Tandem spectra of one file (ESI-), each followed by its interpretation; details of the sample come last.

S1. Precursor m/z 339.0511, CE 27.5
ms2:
  339.0511: 607  # C18H11O7- (precursor)
  321.0403: 38
  296.0642: 50
  295.0615: 585  # C17H11O5-
  293.0453: 50  # C17H9O5-
  280.0378: 140
  279.0300: 67
  278.0570: 31
  277.0509: 195  # C17H9O4-
  267.0664: 137  # C16H11O4-
  266.0589: 47
  265.0510: 32
  252.0429: 81
  251.0346: 47
  250.0627: 47
  249.0561: 144  # C16H9O3-
  248.0481: 31
  239.0715: 72  # C15H11O3-
  225.0559: 100  # C14H9O3-
  224.0481: 57
  223.0762: 41  # C15H11O2-
  221.0609: 66  # C15H9O2-
  209.0609: 48  # C14H9O2-
  186.0323: 236  # C11H6O3-•
  185.0246: 578
  173.0245: 36
  159.0451: 51  # C10H7O2-
  157.0296: 66
  147.0456: 44
  145.0296: 74  # C9H5O2-
  121.0296: 31
  110.0335: 37
  109.0296: 999  # C6H5O2-
  108.0220: 45
Identity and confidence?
Ion formula C18H11O7-; adduct and structure open. Confidence 1.00.

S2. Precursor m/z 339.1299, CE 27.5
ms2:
  119.0348: 42  # C4H7O4-
  117.0559: 999  # C5H9O3-
  113.0245: 136  # C5H5O3-
  101.0247: 63  # C4H5O3-
  89.0245: 36
  73.0295: 75  # C3H5O2-
  71.0139: 47  # C3H3O2-
  59.0138: 887  # C2H3O2-
Which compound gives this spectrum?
Ion formula C13H23O10-; adduct and structure open. Confidence 0.93.

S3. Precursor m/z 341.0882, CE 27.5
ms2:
  341.0865: 346  # C15H17O9- (precursor)
  281.0676: 108  # C13H13O7-
  251.0564: 70  # C12H11O6-
  221.0462: 76  # C11H9O5-
  195.0512: 738  # C6H11O7-
  193.0506: 84  # C10H9O4-
  179.0554: 52  # C6H11O6-
  179.0352: 541  # C9H7O4-
  177.0409: 575  # C6H9O6-
  163.0403: 412  # C9H7O3-
  161.0454: 36
  161.0247: 235  # C9H5O3-
  159.0299: 58  # C6H7O5-
  149.0607: 43  # C9H9O2-
  145.0299: 79  # C9H5O2-
  137.0247: 109  # C7H5O3-
  135.0455: 530  # C8H7O2-
  134.0377: 102  # C8H6O2-•
  133.0297: 66  # C8H5O2-
  129.0197: 155  # C5H5O4-
  119.0503: 339  # C8H7O-
  119.0354: 221  # C4H7O4-
  113.0247: 179  # C5H5O3-
  101.0246: 317  # C4H5O3-
  99.0089: 98  # C4H3O3-
  95.0138: 36
  89.0246: 503  # C3H5O3-
  87.0089: 119  # C3H3O3-
  85.0296: 233  # C4H5O2-
  83.0138: 44  # C4H3O2-
  75.0088: 282  # C2H3O3-
  73.0296: 85  # C3H5O2-
  72.9929: 36
  71.0139: 581  # C3H3O2-
  59.0139: 999  # C2H3O2-
  57.0345: 61  # C3H5O-
Identity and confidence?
Ion formula C15H17O9-; adduct and structure open. Confidence 0.99.

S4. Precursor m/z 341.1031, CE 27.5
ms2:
  297.1134: 102  # C18H17O4-
  270.0899: 42
  254.1268: 96
  253.1234: 999  # C17H17O2-
  238.0999: 141  # C16H14O2-•
  237.0923: 105  # C16H13O2-
Which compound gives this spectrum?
C19H17O6-; most likely C19H18O6 as [M-H]-. No structure assigned. Confidence 0.99.

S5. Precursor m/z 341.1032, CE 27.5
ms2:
  341.1036: 504  # C19H17O6- (precursor)
  282.0881: 164
  281.0822: 999  # C17H13O4-
  280.0744: 380  # C17H12O4-•
  265.0862: 60
  253.0873: 116  # C16H13O3-
  238.0639: 88
  237.0927: 43  # C16H13O2-
  235.0771: 34
  179.0351: 65  # C9H7O4-
  135.0455: 95  # C8H7O2-
  59.0138: 37
What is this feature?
Ion formula C19H17O6-; adduct and structure open. Confidence 0.99.

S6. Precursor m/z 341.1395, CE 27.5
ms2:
  341.1394: 725  # C20H21O5- (precursor)
  327.1195: 85
  326.1161: 762  # C19H18O5-•
  325.1082: 60  # C19H17O5-
  312.0961: 114
  311.0927: 999  # C18H15O5-
  298.1213: 48
  296.1047: 34
  295.0975: 56  # C18H15O4-
  284.1016: 40
  283.0977: 551  # C17H15O4-
  270.1250: 34
  269.1188: 43  # C17H17O3-
  266.0587: 64
  255.1027: 118  # C16H15O3-
  241.0872: 36
  238.0637: 99
  224.0486: 60
  145.0294: 32
Best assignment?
Level 3: related to the [M-H]- ion of 3-(3,4-dimethoxyphenyl)-6-hydroxy-4-methyl-2H-chromen-2-one, COc1ccc(-c2c(C)c3cc(O)ccc3oc2=O)cc1OC, with +C2H6 (+30.0470 Da). That gives C20H22O5 ([M-H]-). The formula is firmer than the structure.

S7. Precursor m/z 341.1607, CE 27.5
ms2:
  281.0688: 45
  266.0593: 36
  251.0563: 43
  221.0455: 39
  195.0511: 235  # C6H11O7-
  193.0508: 259  # C10H9O4-
  180.0392: 31
  179.0351: 434  # C9H7O4-
  177.0407: 201  # C6H9O6-
  163.0401: 145  # C9H7O3-
  161.0460: 32
  161.0246: 144  # C9H5O3-
  149.0612: 44  # C9H9O2-
  145.0296: 51  # C9H5O2-
  137.0246: 51  # C7H5O3-
  135.0455: 445  # C8H7O2-
  134.0376: 319  # C8H6O2-•
  133.0296: 68  # C8H5O2-
  129.0198: 55  # C5H5O4-
  119.0502: 155  # C8H7O-
  119.0352: 191  # C4H7O4-
  117.0348: 43  # C8H5O-
  113.0246: 182  # C5H5O3-
  101.0245: 332  # C4H5O3-
  99.0088: 35
  95.0139: 42  # C5H3O2-
  89.0245: 490  # C3H5O3-
  87.0089: 58  # C3H3O3-
  85.0296: 186  # C4H5O2-
  83.0139: 50  # C4H3O2-
  75.0087: 133  # C2H3O3-
  73.0295: 60  # C3H5O2-
  72.9932: 32
  71.0139: 539  # C3H3O2-
  59.0138: 999  # C2H3O2-
  57.0345: 37
Best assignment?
C17H25O7-; most likely C17H26O7 as [M-H]-. No structure assigned. Confidence 0.92.

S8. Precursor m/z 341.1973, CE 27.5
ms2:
  341.1977: 69  # C18H29O6- (precursor)
  323.1883: 80
  305.1768: 142  # C18H25O4-
  287.1658: 220  # C18H23O3-
  254.1482: 92
  253.1449: 999  # C14H21O4-
  243.1756: 51  # C17H23O-
  235.1342: 440  # C14H19O3-
  211.1346: 47  # C12H19O3-
  209.1186: 41  # C12H17O3-
  199.1340: 47  # C11H19O3-
  193.1234: 196  # C12H17O2-
  191.1443: 71  # C13H19O-
  189.1287: 40  # C13H17O-
  179.0356: 85  # C9H7O4-
  171.1030: 350  # C9H15O3-
  161.0247: 119  # C9H5O3-
  153.0923: 37
  151.0766: 119  # C9H11O2-
  135.0455: 120  # C8H7O2-
  111.0453: 84  # C6H7O2-
  110.0376: 40
  109.0662: 87  # C7H9O-
  109.0299: 53  # C6H5O2-
  99.0453: 392  # C5H7O2-
  97.0659: 39
  97.0298: 70  # C5H5O2-
  95.0503: 159  # C6H7O-
  89.0244: 45  # C3H5O3-
  83.0503: 238  # C5H7O-
  81.0346: 321  # C5H5O-
  71.0502: 323  # C4H7O-
  71.0139: 48  # C3H3O2-
  69.0347: 45  # C4H5O-
  59.0138: 130  # C2H3O2-
  57.0344: 59  # C3H5O-
Identity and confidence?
C18H29O6-; most likely C18H30O6 as [M-H]-. No structure assigned. Confidence 0.99.

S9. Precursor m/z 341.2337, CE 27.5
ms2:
  341.2335: 999  # C19H33O5- (precursor)
  225.1495: 44  # C13H21O3-
  193.1233: 27  # C12H17O2-
  172.1063: 30
  171.1029: 674  # C9H15O3-
  119.0868: 30  # C9H11-
  99.0452: 51  # C5H7O2-
  97.0295: 79  # C5H5O2-
  84.0218: 258
  59.0138: 21
What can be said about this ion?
C19H33O5-; most likely C19H34O5 as [M-H]-. No structure assigned. Confidence 0.99.

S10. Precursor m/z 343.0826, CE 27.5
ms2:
  343.0827: 412  # C18H15O7- (precursor)
  267.0666: 137  # C16H11O4-
  250.0633: 46
  233.0458: 499  # C12H9O5-
  218.0224: 44
  189.0560: 99  # C11H9O3-
  181.0510: 34
  179.0350: 43  # C9H7O4-
  174.0327: 52
  171.1030: 34
  161.0610: 55  # C10H9O2-
  161.0247: 176  # C9H5O3-
  159.0453: 50  # C10H7O2-
  147.0454: 44  # C9H7O2-
  146.0378: 91
  145.0297: 137  # C9H5O2-
  135.0453: 86  # C8H7O2-
  133.0300: 59  # C8H5O2-
  121.0295: 32
  109.0296: 999  # C6H5O2-
Which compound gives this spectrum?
Ion formula C18H15O7-; adduct and structure open. Confidence 1.00.

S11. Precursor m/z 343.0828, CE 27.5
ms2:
  343.0818: 397  # C18H15O7- (precursor)
  325.1082: 234
  325.0712: 99  # C18H13O6-
  311.0561: 140  # C17H11O6-
  299.1287: 107
  283.0981: 45
  283.0619: 56  # C16H11O5-
  256.0702: 79
  255.1391: 480
  255.1026: 207  # C16H15O3-
  255.0663: 999  # C15H11O4-
  254.0587: 130  # C15H10O4-•
  240.0431: 420  # C14H8O4-•
  239.0352: 54
  238.0628: 146
  237.0560: 537  # C15H9O3-
  227.1080: 91  # C15H15O2-
  227.0721: 93  # C14H11O3-
  225.0555: 44  # C14H9O3-
  223.0403: 54
  221.0968: 48  # C16H13O-
  221.0455: 373  # C11H9O5-
  212.0475: 76
  211.0765: 63  # C14H11O2-
  211.0400: 62  # C13H7O3-
  209.0612: 222  # C14H9O2-
  199.0761: 45  # C13H11O2-
  189.0197: 559
  181.0662: 51  # C13H9O-
  179.0353: 77  # C9H7O4-
  161.0246: 270  # C9H5O3-
  145.0295: 65  # C9H5O2-
  135.0453: 107  # C8H7O2-
  133.0298: 224  # C8H5O2-
  109.0296: 119  # C6H5O2-
  96.9601: 67
Best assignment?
C18H15O7-; most likely C18H16O7 as [M-H]-. No structure assigned. Confidence 0.98.

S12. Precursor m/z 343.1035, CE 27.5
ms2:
  281.0453: 53
  179.0350: 40  # C9H7O4-
  177.0191: 33
  166.0636: 35
  161.0247: 246  # C9H5O3-
  151.0404: 33
  150.0322: 45
  135.0455: 371  # C8H7O2-
  134.0376: 32
  133.0297: 62  # C8H5O2-
  123.0458: 35
  121.0297: 999  # C7H5O2-
  113.0246: 42  # C5H5O3-
  109.0296: 70  # C6H5O2-
  101.0244: 41  # C4H5O3-
  93.0350: 40  # C6H5O-
  89.0245: 32
  72.9930: 36
  71.0138: 50  # C3H3O2-
  59.0139: 619  # C2H3O2-
Which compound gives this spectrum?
C15H19O9-; most likely C15H20O9 as [M-H]-. No structure assigned. Confidence 0.87.
